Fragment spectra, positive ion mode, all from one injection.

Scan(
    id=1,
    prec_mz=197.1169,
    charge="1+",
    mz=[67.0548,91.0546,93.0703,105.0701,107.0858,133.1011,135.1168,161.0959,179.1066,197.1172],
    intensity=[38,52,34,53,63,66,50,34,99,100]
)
Neutral losses: H2O (water) to 179.1066. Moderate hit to Loliolide, CC1(C)CC(O)CC2(C)OC(=O)C=C12; C11H16O3 as [M+H]+. The formula is firmer than the structure. tR 298 s.

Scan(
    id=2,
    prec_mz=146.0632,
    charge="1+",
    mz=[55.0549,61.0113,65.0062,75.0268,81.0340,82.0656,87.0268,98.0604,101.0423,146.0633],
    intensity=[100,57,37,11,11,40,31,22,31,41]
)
Fragment formulas: 61.0113 C2H5S+, 55.0549 C4H7+. Ion formula C6H12NOS+; adduct and structure open. Likely class: Sulfoxides. (p = 1.00). tR 298 s.

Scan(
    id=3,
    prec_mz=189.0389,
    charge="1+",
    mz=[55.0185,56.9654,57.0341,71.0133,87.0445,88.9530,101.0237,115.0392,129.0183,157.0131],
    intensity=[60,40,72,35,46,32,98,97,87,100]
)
Main product ions: 157.0131 C6H5O5+, 101.0237 C4H5O3+. Ion formula C7H9O6+; adduct and structure open. (p = 1.00). tR 301 s.

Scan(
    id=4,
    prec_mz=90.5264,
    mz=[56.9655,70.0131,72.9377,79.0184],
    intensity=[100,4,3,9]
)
Unassigned. tR 305 s.

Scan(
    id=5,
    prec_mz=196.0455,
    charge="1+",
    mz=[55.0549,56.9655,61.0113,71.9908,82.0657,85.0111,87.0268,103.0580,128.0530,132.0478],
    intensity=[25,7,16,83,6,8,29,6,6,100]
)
Fragment formulas: 132.0478 C5H10NOS+, 87.0268 C4H7S+, 71.9908 C2H2NS+, 55.0549 C4H7+. Ion C6H14NO2S2+, likely [M+H]+ of C6H13NO2S2; structure open. (p = 0.98). tR 308 s.

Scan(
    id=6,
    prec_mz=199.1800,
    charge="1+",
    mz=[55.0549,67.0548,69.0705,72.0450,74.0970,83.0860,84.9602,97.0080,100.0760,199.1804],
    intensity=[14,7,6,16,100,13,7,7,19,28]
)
Fragments: 100.0760 C5H10NO+, 74.0970 C4H12N+, 72.0450 C3H6NO+. Ion C11H23N2O+, likely [M+H]+ of C11H22N2O; structure open. (p = 0.97). tR 308 s.
Possible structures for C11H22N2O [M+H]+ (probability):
  3-cyclohexyl-1,1-diethylurea, CCN(CC)C(=O)NC1CCCCC1, p=22%
  3-(cyclopentylmethyl)-1,1-diethylurea, CCN(CC)C(=O)NCC1CCCC1, p=4%
  something else, p=74%

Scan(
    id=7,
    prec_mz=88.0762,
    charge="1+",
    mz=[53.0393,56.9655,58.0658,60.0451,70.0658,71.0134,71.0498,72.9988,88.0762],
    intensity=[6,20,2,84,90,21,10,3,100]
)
Assigned ions: 71.0498 C4H7O+, 70.0658 C4H8N+, 60.0451 C2H6NO+, 53.0393 C4H5+. Ion C4H10NO+, likely [M+H]+ of C4H9NO; structure open. (p = 0.91). tR 308 s.
Possible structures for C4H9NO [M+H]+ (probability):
  N-ethylacetamide, CCNC(C)=O, p=41%
  3-methylazetidin-2-ol, CC1CNC1O, p=6%
  1-methylazetidin-2-ol, CN1CCC1O, p=6%
  2-methylazetidin-2-ol, CC1(O)CCN1, p=4%
  something else, p=43%

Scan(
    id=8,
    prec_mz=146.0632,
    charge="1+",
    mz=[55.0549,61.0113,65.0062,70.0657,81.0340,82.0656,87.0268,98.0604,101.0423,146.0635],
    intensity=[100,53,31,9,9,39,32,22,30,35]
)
Main product ions: 61.0113 C2H5S+, 55.0549 C4H7+. Ion formula C6H12NOS+; adduct and structure open. Likely class: Sulfoxides. (p = 1.00). tR 309 s.

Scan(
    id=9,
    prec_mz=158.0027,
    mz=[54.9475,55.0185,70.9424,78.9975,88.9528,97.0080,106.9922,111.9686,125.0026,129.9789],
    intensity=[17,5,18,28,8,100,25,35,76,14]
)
No annotation. tR 313 s.

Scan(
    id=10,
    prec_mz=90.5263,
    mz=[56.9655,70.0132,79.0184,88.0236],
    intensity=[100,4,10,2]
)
Unknown. tR 316 s.

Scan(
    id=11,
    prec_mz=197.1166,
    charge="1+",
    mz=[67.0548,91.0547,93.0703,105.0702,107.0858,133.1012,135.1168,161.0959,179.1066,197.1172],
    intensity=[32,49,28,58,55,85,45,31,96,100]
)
Assigned ions: 179.1066 C11H15O2+, 135.1168 C10H15+, 133.1012 C10H13+, 107.0858 C8H11+, 105.0702 C8H9+, 91.0547 C7H7+. Level 3: C11H16O3 | [M+H]+ | Loliolide or isomer | CC1(C)CC(O)CC2(C)OC(=O)C=C12. Class: Organoheterocyclic compounds / Benzofurans. tR 318 s.

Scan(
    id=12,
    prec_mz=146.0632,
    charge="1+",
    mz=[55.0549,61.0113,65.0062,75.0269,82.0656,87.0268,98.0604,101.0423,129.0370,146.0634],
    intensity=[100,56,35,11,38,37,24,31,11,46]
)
Fragment formulas: 101.0423 C5H9S+, 87.0268 C4H7S+, 82.0656 C5H8N+, 65.0062 CH5OS+, 61.0113 C2H5S+, 55.0549 C4H7+. Ion formula C6H12NOS+; adduct and structure open. Likely class: Sulfoxides. (p = 1.00). tR 319 s.

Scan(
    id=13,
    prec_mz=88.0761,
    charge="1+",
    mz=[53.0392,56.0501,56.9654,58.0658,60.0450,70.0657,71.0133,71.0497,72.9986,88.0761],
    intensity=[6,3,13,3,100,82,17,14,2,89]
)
Fragment formulas: 71.0497 C4H7O+, 70.0657 C4H8N+, 60.0450 C2H6NO+. Ion C4H10NO+, likely [M+H]+ of C4H9NO; structure open. (p = 0.91). tR 319 s.
Possible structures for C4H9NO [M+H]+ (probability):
  N-ethylacetamide, CCNC(C)=O, p=41%
  3-methylazetidin-2-ol, CC1CNC1O, p=6%
  1-methylazetidin-2-ol, CN1CCC1O, p=6%
  2-methylazetidin-2-ol, CC1(O)CCN1, p=4%
  something else, p=43%

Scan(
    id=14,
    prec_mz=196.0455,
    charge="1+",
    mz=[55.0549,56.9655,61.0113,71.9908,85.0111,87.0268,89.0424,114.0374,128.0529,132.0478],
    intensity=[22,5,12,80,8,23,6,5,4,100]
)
Ion C6H14NO2S2+, likely [M+H]+ of C6H13NO2S2; structure open. (p = 0.98). tR 319 s.

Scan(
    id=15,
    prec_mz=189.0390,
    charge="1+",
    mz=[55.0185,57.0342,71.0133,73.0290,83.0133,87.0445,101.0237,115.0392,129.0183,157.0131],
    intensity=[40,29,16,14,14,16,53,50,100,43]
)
Assigned ions: 129.0183 C5H5O4+, 101.0237 C4H5O3+. Ion formula C7H9O6+; adduct and structure open. (p = 1.00). tR 324 s.

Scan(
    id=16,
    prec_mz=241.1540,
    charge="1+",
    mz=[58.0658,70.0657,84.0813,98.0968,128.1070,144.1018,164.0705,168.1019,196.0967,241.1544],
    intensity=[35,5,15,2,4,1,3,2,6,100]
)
Peaks explained: 84.0813 C5H10N+, 58.0658 C3H8N+. Ion formula C12H21N2O3+; adduct and structure open. Likely class: Carboxylic acids and derivatives. (p = 1.00). tR 325 s.
Possible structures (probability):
  N,N-dimethyl-prolyl-proline, C[N+]1(C)CCCC1C(=O)N1CCCC1C(=O)O as [M]+, p=30%
  CN(C)CCC=CC(=O)N1CCCC1C(=O)O as [M+H]+ (in silico), p=3%
  something else, p=67%

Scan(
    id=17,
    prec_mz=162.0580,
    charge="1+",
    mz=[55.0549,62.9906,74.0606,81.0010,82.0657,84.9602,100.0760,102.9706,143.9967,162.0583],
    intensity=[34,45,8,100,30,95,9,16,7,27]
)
Peaks explained: 100.0760 C5H10NO+, 82.0657 C5H8N+, 81.0010 CH5O2S+, 74.0606 C3H8NO+, 62.9906 CH3OS+, 55.0549 C4H7+. Ion C6H12NO2S+, likely [M+H]+ of C6H11NO2S; structure open. Likely class: Sulfonyls. (p = 0.99). tR 328 s.
Possible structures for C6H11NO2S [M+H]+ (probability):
  5-methylsulfonylpentanenitrile, CS(=O)(=O)CCCCC#N, p=13%
  something else, p=87%

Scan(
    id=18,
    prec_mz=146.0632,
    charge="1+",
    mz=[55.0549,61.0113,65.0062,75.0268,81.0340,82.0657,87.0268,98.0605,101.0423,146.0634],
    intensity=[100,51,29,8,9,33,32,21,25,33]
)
Ion formula C6H12NOS+; adduct and structure open. Likely class: Sulfoxides. (p = 1.00). tR 331 s.

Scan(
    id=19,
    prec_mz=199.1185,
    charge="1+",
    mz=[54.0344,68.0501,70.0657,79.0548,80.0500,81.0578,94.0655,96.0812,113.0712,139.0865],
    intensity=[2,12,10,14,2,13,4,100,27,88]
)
Main product ions: 139.0865 C7H11N2O+, 96.0812 C6H10N+. Ion C8H15N4O2+, likely [M+H]+ of C8H14N4O2; structure open. (p = 0.96). tR 332 s.

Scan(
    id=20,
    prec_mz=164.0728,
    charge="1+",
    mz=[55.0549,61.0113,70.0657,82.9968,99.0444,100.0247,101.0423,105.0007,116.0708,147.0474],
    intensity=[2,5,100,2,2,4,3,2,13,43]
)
Fragments: 147.0474 C6H11O2S+, 116.0708 C5H10NO2+, 70.0657 C4H8N+, 61.0113 C2H5S+. Level 3: related to the [M+H]+ ion of Methionine, CSCCC(N)C(=O)O, with +CH2 (+14.0157 Da). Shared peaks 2, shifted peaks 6. Formula C6H13NO2S, [M+H]+. Probably one more CH2 (methylated form or homolog); the site is not known. The scaffold is a hypothesis. tR 332 s.

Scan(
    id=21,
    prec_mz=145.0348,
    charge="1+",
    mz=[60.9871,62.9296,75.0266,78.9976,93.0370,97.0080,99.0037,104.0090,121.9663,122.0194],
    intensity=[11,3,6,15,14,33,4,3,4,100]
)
No annotation. tR 341 s.

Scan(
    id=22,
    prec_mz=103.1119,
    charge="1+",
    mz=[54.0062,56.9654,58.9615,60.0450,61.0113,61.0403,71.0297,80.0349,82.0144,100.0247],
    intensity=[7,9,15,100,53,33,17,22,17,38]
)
No confident match or formula. tR 341 s.

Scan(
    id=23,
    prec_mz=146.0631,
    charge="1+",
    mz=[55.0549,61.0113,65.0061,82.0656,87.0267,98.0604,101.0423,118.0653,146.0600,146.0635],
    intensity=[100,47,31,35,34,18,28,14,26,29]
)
Fragments: 87.0267 C4H7S+, 82.0656 C5H8N+, 61.0113 C2H5S+, 55.0549 C4H7+. Ion formula C6H12NOS+; adduct and structure open. Likely class: Sulfoxides. (p = 1.00). tR 342 s.

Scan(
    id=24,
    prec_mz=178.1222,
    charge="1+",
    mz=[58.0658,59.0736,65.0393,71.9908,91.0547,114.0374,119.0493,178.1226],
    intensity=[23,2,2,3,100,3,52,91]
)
Assigned ions: 119.0493 C8H7O+, 91.0547 C7H7+, 58.0658 C3H8N+. Ion formula C11H16NO+; adduct and structure open. (p = 1.00). tR 343 s.
Possible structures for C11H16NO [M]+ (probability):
  trimethyl-(2-oxo-1-phenylethyl)azanium, C[N+](C)(C)C(C=O)c1ccccc1, p=9%
  (4-formylphenyl)methyl-trimethylazanium, C[N+](C)(C)Cc1ccc(C=O)cc1, p=9%
  trimethyl(phenacyl)azanium, C[N+](C)(C)CC(=O)c1ccccc1, p=7%
  something else, p=75%

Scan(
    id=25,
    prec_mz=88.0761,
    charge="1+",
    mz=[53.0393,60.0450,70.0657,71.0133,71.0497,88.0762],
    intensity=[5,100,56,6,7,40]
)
Main product ions: 71.0497 C4H7O+, 70.0657 C4H8N+, 60.0450 C2H6NO+, 53.0393 C4H5+. Ion C4H10NO+, likely [M+H]+ of C4H9NO; structure open. (p = 0.91). tR 345 s.
Possible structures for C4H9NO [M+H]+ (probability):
  N-ethylacetamide, CCNC(C)=O, p=41%
  3-methylazetidin-2-ol, CC1CNC1O, p=6%
  1-methylazetidin-2-ol, CN1CCC1O, p=6%
  2-methylazetidin-2-ol, CC1(O)CCN1, p=4%
  something else, p=43%

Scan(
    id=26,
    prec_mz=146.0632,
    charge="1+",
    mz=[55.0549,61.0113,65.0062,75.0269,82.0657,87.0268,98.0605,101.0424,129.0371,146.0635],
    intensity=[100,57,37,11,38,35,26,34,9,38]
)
Fragments: 61.0113 C2H5S+, 55.0549 C4H7+. Ion formula C6H12NOS+; adduct and structure open. (p = 1.00). tR 353 s.

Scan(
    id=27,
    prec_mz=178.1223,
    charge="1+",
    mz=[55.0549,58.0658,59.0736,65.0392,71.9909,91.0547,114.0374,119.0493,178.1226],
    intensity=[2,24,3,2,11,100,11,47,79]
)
Peaks explained: 119.0493 C8H7O+, 91.0547 C7H7+. Ion formula C11H16NO+; adduct and structure open. (p = 1.00). tR 355 s.
Possible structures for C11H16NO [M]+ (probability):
  trimethyl-(2-oxo-1-phenylethyl)azanium, C[N+](C)(C)C(C=O)c1ccccc1, p=9%
  (4-formylphenyl)methyl-trimethylazanium, C[N+](C)(C)Cc1ccc(C=O)cc1, p=9%
  trimethyl(phenacyl)azanium, C[N+](C)(C)CC(=O)c1ccccc1, p=7%
  something else, p=75%

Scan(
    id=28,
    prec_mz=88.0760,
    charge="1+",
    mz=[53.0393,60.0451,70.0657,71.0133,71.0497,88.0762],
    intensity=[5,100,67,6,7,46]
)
Fragment formulas: 70.0657 C4H8N+, 60.0451 C2H6NO+. Ion C4H10NO+, likely [M+H]+ of C4H9NO; structure open. (p = 0.91). tR 357 s.
Possible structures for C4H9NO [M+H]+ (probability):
  N-ethylacetamide, CCNC(C)=O, p=41%
  3-methylazetidin-2-ol, CC1CNC1O, p=6%
  1-methylazetidin-2-ol, CN1CCC1O, p=6%
  2-methylazetidin-2-ol, CC1(O)CCN1, p=4%
  something else, p=43%

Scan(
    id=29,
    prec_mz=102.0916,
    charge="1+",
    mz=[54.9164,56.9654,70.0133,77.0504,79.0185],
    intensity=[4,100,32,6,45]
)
Unassigned. tR 363 s.

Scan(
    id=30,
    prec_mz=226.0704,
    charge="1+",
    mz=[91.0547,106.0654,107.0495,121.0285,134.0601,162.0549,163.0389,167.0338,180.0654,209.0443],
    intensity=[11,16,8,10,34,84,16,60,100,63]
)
Fragment formulas: 180.0654 C9H10NO3+, 162.0549 C9H8NO2+. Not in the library, but it fragments like dopa (NC(Cc1ccc(O)c(O)c1)C(=O)O) offset by +27.9949 = +CO. (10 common, 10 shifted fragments) Formula C10H11NO5, [M+H]+. Treat the relationship as a lead only. tR 364 s.

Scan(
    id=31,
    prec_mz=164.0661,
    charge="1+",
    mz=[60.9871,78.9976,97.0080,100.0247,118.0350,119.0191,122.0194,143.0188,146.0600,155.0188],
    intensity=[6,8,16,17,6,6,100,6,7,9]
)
Unknown. tR 364 s.

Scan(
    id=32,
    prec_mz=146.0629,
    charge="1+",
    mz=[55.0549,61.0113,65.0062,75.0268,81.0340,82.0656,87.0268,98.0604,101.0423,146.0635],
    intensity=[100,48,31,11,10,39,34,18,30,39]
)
Assigned ions: 101.0423 C5H9S+, 87.0268 C4H7S+, 82.0656 C5H8N+, 65.0062 CH5OS+, 61.0113 C2H5S+, 55.0549 C4H7+. Ion formula C6H12NOS+; adduct and structure open. Likely class: Sulfoxides. (p = 1.00). tR 365 s.

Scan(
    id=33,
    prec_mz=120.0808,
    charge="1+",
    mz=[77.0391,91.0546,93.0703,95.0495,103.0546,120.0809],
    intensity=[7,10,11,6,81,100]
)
Fragments: 103.0546 C8H7+, 93.0703 C7H9+, 91.0546 C7H7+, 77.0391 C6H5+. Ion formula C8H10N+; adduct and structure open. (p = 1.00). tR 365 s.

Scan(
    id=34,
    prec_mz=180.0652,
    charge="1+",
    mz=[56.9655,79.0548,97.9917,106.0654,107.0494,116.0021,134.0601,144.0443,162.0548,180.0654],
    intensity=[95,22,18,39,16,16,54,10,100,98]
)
Fragments: 162.0548 C9H8NO2+, 134.0601 C8H8NO+, 106.0654 C7H8N+, 79.0548 C6H7+. Ion formula C9H10NO3+; adduct and structure open. May be an in-source fragment. (p = 0.99). tR 365 s.

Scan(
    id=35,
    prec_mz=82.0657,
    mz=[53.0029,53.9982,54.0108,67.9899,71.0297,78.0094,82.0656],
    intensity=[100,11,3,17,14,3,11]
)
Unknown. tR 366 s.

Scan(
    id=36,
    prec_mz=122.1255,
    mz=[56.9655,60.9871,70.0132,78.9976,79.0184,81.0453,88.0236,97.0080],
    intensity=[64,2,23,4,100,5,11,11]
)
Unassigned. tR 367 s.

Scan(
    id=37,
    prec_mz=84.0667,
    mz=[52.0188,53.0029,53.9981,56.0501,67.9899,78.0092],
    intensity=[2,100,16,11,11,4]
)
No annotation. tR 368 s.

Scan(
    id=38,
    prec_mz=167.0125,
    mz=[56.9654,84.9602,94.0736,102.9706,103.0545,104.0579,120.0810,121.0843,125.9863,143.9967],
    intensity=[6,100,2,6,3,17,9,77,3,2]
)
No annotation. tR 370 s.

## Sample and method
Species: Arabidopsis thaliana
MS platform: Q Exactive
Preparation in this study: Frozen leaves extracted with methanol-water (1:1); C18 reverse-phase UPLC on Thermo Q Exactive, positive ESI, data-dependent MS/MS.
This injection: setting: far-red enriched light; genotype: sulfotransferase 2a mutant; method: C18 reverse phase, positive ESI, Q Exactive; time: 1 h after wounding; extract: methanol-water (1:1); material: leaves; treatment: wounding
Data set: Athaliana WT mutant 0-6h positive mode
